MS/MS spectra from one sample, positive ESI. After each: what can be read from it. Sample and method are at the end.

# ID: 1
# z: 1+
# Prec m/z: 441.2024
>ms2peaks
117.0333; 5 "C8H5O+"
145.0279; 39 "C9H5O2+"
146.0314; 4
149.0588; 5 "C9H9O2+ (*C=Cc1ccc(O)c(OC)c1)"
177.0544; 100 "C10H9O3+ feruloyl acylium"
178.0581; 13
265.1538; 8 "C14H21N2O3+ (*NCCCCNC(=O)C=Cc1ccc(O)c(OC)c1)"
ID: Putatively Diferuloyl putrescine (C24H28N2O6, [M+H]+): COc1cc(C=CC(=O)NCCCCNC(=O)C=Cc2ccc(O)c(OC)c2)ccc1O. Compound class: Benzenoids / Phenols. tR 268 s.

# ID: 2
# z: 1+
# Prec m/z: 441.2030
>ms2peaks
117.0333; 4 "C8H5O+"
145.0282; 37 "C9H5O2+"
146.0319; 4
149.0596; 4 "C9H9O2+ (*C=Cc1ccc(O)c(OC)c1)"
177.0546; 100 "C10H9O3+ feruloyl acylium"
178.0580; 12
248.1284; 2 "C14H18NO3+ (*CCCCNC(=O)C=Cc1ccc(O)c(OC)c1)"
265.1548; 8 "C14H21N2O3+ (*NCCCCNC(=O)C=Cc1ccc(O)c(OC)c1)"
ID: Putatively Diferuloyl putrescine (C24H28N2O6, [M+H]+): COc1cc(C=CC(=O)NCCCCNC(=O)C=Cc2ccc(O)c(OC)c2)ccc1O. Class: Benzenoids > Phenols. tR 272 s.

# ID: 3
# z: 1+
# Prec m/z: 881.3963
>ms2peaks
145.0273; 4
146.0618; 3
177.0547; 100 "C10H9O3+"
178.0568; 15
190.0520; 6
207.0673; 6
208.0662; 4
248.1286; 4 "C14H18NO3+"
265.1542; 73 "C14H21N2O3+"
266.1596; 17
291.1369; 8 "C20H19O2+"
441.2025; 77
442.2059; 21
463.1828; 4
ID: Composition C48H57N4O12+; not identified further. Estimated probability 0.97. tR 275 s.

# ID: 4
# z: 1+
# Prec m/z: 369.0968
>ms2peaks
137.0578; 8
205.0507; 12 "C11H9O4+"
263.0680; 8 "C17H11O3+"
280.0693; 6
281.0785; 6 "C17H13O4+"
283.0582; 23 "C16H11O5+"
293.0409; 7
308.0663; 24 "C18H12O5+•"
309.0706; 9
311.0548; 22 "C17H11O6+"
323.0950; 20
326.0786; 100 "C18H14O6+•"
327.0824; 20
351.0866; 22 "C20H15O6+"
ID: Composition C20H17O7+; not identified further. Estimated probability 0.99. tR 276 s.

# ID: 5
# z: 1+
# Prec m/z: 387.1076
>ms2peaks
123.0425; 15
137.0588; 15 "C8H9O2+"
147.0450; 16 "C9H7O2+"
149.0592; 19 "C9H9O2+"
150.0673; 18 "C9H10O2+•"
165.0536; 14 "C9H9O3+"
193.0502; 33 "C10H9O4+"
205.0524; 13
308.0663; 14 "C18H12O5+•"
311.0552; 16 "C17H11O6+"
323.0926; 17 "C19H15O5+"
326.0775; 100 "C18H14O6+•"
327.0814; 20
351.0904; 20
ID: Likely formula C20H18O8 ([M+H]+, ion C20H19O8+). Estimated probability 0.95. tR 277 s.

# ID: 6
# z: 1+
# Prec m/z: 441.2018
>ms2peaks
117.0326; 7 "C8H5O+"
145.0281; 43 "C9H5O2+"
146.0341; 7
147.0467; 8
149.0585; 8 "C9H9O2+"
177.0544; 100 "C10H9O3+"
178.0606; 13
204.1022; 4
265.1537; 10 "C14H21N2O3+"
291.0616; 3
292.0723; 3
323.0898; 5
351.0881; 10
ID: Level 3: C24H28N2O6 | [M+H]+ | Diferuloyl putrescine or isomer | COc1cc(C=CC(=O)NCCCCNC(=O)C=Cc2ccc(O)c(OC)c2)ccc1O. tR 282 s.

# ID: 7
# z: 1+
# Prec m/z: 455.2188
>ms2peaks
117.0333; 4 "C8H5O+"
130.0642; 4
145.0286; 44 "C9H5O2+"
146.0385; 4
147.0420; 3
149.0599; 3
163.0347; 2
177.0547; 100 "C10H9O3+"
178.0590; 11
279.1682; 10 "C15H23N2O3+"
ID: Likely formula C25H30N2O6 ([M+H]+, ion C25H31N2O6+). Class: Cinnamic acids and derivatives. Estimated probability 0.99. tR 285 s.
Structure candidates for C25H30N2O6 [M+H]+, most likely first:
  COc1cc(C=CC(=O)NCCCCCNC(=O)C=Cc2ccc(O)c(OC)c2)ccc1O (in silico), p=21%
  none of these, p=79%

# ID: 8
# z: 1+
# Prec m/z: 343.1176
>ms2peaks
151.0384; 56 "C8H7O3+"
194.0731; 12 "C14H10O+•"
209.0963; 9 "C15H13O+"
237.0912; 46 "C16H13O2+"
239.0707; 11 "C15H11O3+"
254.0930; 10 "C16H14O3+•"
265.0850; 93 "C17H13O3+"
266.0894; 23
267.0648; 15 "C16H11O4+"
269.1160; 76 "C17H17O3+"
270.1190; 12
282.0883; 100 "C17H14O4+•"
283.0916; 12
297.1124; 31 "C18H17O4+"
ID: Likely formula C19H18O6 ([M+H]+, ion C19H19O6+). Estimated probability 0.99. tR 296 s.
Structure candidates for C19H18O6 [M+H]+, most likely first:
  COc1cc(-c2oc3c(OC)cc(C)cc3c2CC(=O)O)ccc1O (in silico), p=14%
  none of these, p=86%

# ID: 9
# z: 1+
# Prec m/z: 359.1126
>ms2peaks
133.0282; 30 "C8H5O2+"
133.0647; 23 "C9H9O+"
137.0582; 87
151.0391; 92 "C8H7O3+"
161.0593; 23 "C10H9O2+"
189.0544; 88 "C11H9O3+"
203.0344; 34 "C11H7O4+"
207.0649; 99 "C11H11O4+"
217.0507; 22 "C12H9O4+"
221.0449; 39 "C11H9O5+"
293.0428; 34 "C17H9O5+"
308.0674; 87 "C18H12O5+•"
309.0728; 39
323.0916; 100 "C19H15O5+"
ID: Likely formula C19H18O7 ([M+H]+, ion C19H19O7+). Estimated probability 0.98. tR 302 s.
Structure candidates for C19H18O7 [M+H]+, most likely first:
  COc1cc(CC(=O)c2cc(C=CC(=O)O)cc(OC)c2O)ccc1O, p=13%
  none of these, p=87%

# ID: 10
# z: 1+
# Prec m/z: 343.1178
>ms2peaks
137.0591; 47 "C8H9O2+"
201.0567; 32
205.0634; 48 "C15H9O+"
222.0665; 36 "C15H10O2+•"
233.0602; 46 "C16H9O2+"
237.0902; 50 "C16H13O2+"
250.0608; 43 "C16H10O3+•"
265.0856; 100 "C17H13O3+"
266.0906; 28
278.0559; 23 "C17H10O4+•"
282.0894; 21 "C17H14O4+•"
292.0739; 33 "C18H12O4+•"
293.0810; 61 "C18H13O4+"
310.0824; 24 "C18H14O5+•"
ID: Likely formula C19H18O6 ([M+H]+, ion C19H19O6+). Estimated probability 0.97. tR 310 s.
Structure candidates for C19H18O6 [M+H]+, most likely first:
  Decarboxylated 8,5'-diferulic acid, COc1cc(C=Cc2cc(C=CC(=O)O)cc(OC)c2O)ccc1O, p=14%
  COc1cc(C=Cc2cc(O)c(OC)cc2C=CC(=O)O)ccc1O, p=8%
  none of these, p=78%

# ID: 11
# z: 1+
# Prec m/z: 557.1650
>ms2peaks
109.0287; 4 "C6H5O2+"
117.0337; 3
127.0402; 3
145.0285; 26 "C9H5O2+"
149.0584; 3
169.0498; 21 "C8H9O4+"
177.0541; 100 "C10H9O3+"
178.0584; 15
184.0720; 6
285.0721; 3
387.2007; 2
ID: Composition C28H29O12+; not identified further. Class: Cinnamic acids and derivatives. Estimated probability 0.91. tR 333 s.

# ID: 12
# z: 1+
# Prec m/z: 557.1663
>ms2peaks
109.0252; 3
145.0283; 34 "C9H5O2+"
146.0310; 3
169.0501; 24 "C8H9O4+"
170.0517; 5
177.0546; 100 "C10H9O3+"
178.0577; 9
184.0745; 6
285.0770; 3
345.1003; 5
ID: Composition C28H29O12+; not identified further. Class: Cinnamic acids and derivatives. Estimated probability 0.91. tR 338 s.

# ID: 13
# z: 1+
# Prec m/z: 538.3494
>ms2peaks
104.1068; 20 "C5H14NO+"
125.0011; 8
184.0731; 100 "C5H15NO4P+"
185.0751; 8
287.0555; 3
518.3307; 2
520.3365; 3
538.3525; 21 "C26H53NO8P+ precursor"
ID: Likely formula C26H52NO8P ([M+H]+, ion C26H53NO8P+). Estimated probability 0.98. tR 352 s.

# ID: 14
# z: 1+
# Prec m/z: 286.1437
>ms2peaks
112.0760; 2 "C6H10NO+ (*C(=O)N1CCCCC1)"
115.0535; 17 "C9H7+"
135.0435; 31 "C8H7O2+"
136.0454; 2
143.0489; 22 "C10H7O+"
151.0989; 4
159.0437; 6 "C10H7O2+"
171.0435; 19 "C11H7O2+"
173.0587; 8 "C11H9O2+ (*C=CC=Cc1ccc2c(c1)OCO2)"
201.0542; 100 "C12H9O3+ (*C(=O)C=CC=Cc1ccc2c(c1)OCO2)"
202.0574; 10
286.1434; 18 "C17H20NO3+ precursor"
ID: Putatively Piperine (C17H19NO3, [M+H]+): c12ccc(C=CC=CC(=O)N3CCCCC3)cc1OCO2. tR 360 s.

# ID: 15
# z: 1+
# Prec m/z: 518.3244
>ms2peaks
86.0969; 4
104.1070; 18 "C5H14NO+"
124.9994; 7 "C2H6O4P+"
184.0731; 100 "C5H15NO4P+"
185.0762; 6
258.1099; 3
335.2566; 3
500.3127; 4 "C26H47NO6P+"
518.3239; 21 "C26H49NO7P+ precursor"
ID: [M+H]+ of LPC 18:3, C26H48NO7P (rule-based lipid annotation). tR 390 s.

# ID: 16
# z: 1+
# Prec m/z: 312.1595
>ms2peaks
103.0555; 6
112.0784; 5
131.0470; 19
138.0903; 5 "C8H12NO+"
141.0694; 71 "C11H9+"
142.0713; 9
149.0573; 13
161.0615; 7
169.0639; 100 "C12H9O+"
170.0681; 13
197.0581; 17 "C13H9O2+"
199.0746; 26 "C13H11O2+"
227.0709; 28 "C14H11O3+"
268.2595; 7
ID: Composition C19H22NO3+; not identified further. Class: Benzodioxoles. Estimated probability 1.00. tR 393 s.

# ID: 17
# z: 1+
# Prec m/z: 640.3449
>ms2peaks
122.0571; 8
140.0705; 12 "C7H10NO2+"
152.0708; 16 "C8H10NO2+"
170.0819; 10 "C8H12NO3+"
188.0915; 47 "C8H14NO4+"
206.1029; 9 "C8H16NO5+"
220.0359; 11 "C7H11NO5P+"
294.0730; 10 "C10H17NO7P+"
337.2734; 100 "C21H37O3+"
338.2765; 32
473.2027; 6
538.2942; 13
556.3055; 48 "C28H47NO8P+"
557.3096; 16
ID: Likely formula C29H54NO12P ([M+H]+, ion C29H55NO12P+). Estimated probability 0.98. tR 400 s.
Structure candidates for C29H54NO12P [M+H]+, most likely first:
  CCCCCC=CCC=CCCCCCCCC(=O)OCC(O)COP(=O)(O)OCCNCC1(O)OCC(O)C(O)C1O, p=44%
  CCCCCC=CCC=CCCCCCCCC(=O)OC(CO)COP(=O)(O)OCCNCC1(O)OCC(O)C(O)C1O, p=27%
  Hexosyl LPE 18:2, CCCCCC=CCC=CCCCCCCCC(=O)OC(CO)COP(=O)(O)OCCNC1OC(CO)C(O)C(O)C1O, p=6%
  none of these, p=23%

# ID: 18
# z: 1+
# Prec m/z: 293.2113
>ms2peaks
81.0337; 3
95.0485; 15 "C6H7O+"
95.0847; 4 "C7H11+"
109.0659; 3
119.0852; 5 "C9H11+"
131.0888; 2
133.1013; 3
145.0992; 3
151.1116; 100 "C10H15O+"
152.1150; 12
165.1289; 6
177.1273; 5 "C12H17O+"
249.2217; 2
293.2089; 6 "C18H29O3+ precursor"
ID: Composition C18H29O3+; not identified further. Estimated probability 1.00. tR 406 s.

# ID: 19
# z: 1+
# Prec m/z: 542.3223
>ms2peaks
86.0969; 4 "C5H12N+"
104.1068; 31 "C5H14NO+"
105.1100; 2
146.9812; 17 "C2H5NaO4P+"
184.0731; 4
337.2055; 3
337.2733; 14 "C21H37O3+"
338.2772; 4
473.1971; 5
483.2483; 100 "C23H41NaO7P+"
484.2517; 30
485.2537; 4
502.3294; 6
542.3217; 16 "C26H50NNaO7P+ precursor"
ID: Likely formula C26H50NO7P ([M+Na]+, ion C26H50NNaO7P+). Class: Glycerophospholipids. Estimated probability 0.99. tR 410 s.

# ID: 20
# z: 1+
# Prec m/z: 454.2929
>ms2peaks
109.1005; 4
123.1181; 4
239.2361; 7 "C16H31O+"
257.2506; 4
282.2773; 8 "C18H36NO+"
313.2738; 100 "C19H37O3+"
314.2757; 21
339.2511; 6 "C20H35O4+"
452.3327; 26
ID: Level 3: LPE 16:0 | C21H44NO7P | [M+H]+. tR 412 s.

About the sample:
Source given for the study: food metagenome
MS platform: maXis
Preparation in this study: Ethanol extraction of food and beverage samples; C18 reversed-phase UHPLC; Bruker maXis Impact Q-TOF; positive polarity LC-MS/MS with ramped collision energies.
Extract: ethanol
Material: food and beverage
Method: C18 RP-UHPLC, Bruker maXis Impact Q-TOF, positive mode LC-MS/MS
Data set: Global Foodomics dataset 3500
Repository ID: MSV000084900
